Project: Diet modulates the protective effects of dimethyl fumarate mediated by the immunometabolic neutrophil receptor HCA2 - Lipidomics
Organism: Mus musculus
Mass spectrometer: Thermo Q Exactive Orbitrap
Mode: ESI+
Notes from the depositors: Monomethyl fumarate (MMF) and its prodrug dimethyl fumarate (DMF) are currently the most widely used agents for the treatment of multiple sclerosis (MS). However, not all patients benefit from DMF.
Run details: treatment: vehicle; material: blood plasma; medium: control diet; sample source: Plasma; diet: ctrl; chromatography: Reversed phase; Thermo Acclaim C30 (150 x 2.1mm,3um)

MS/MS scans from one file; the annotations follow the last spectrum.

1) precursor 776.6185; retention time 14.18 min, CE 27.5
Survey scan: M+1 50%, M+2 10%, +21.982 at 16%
86.097	4
184.074	100	C5H15NO4P+
2) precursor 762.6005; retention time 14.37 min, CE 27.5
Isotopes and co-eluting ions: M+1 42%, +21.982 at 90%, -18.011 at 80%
61.979	3
91.949	10
91.954	7
184.074	100	C5H15NO4P+
234.013	5
246.310	4
255.847	4
268.015	4
318.791	5
527.269	4
641.493	5
3) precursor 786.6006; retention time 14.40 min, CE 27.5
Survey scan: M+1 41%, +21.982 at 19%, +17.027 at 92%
86.097	4	C5H12N+
91.953	2
184.074	100	C5H15NO4P+

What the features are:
1 (776.6185): PC 35:0, C43H86NO8P, [M+H]+; phosphatidylcholine by its class-specific fragments.
2 (762.6005): Lipid: PC 34:0 (C42H84NO8P, [M+H]+).
3 (786.6006): Lipid: PC 36:2 (C44H84NO8P, [M+H]+).
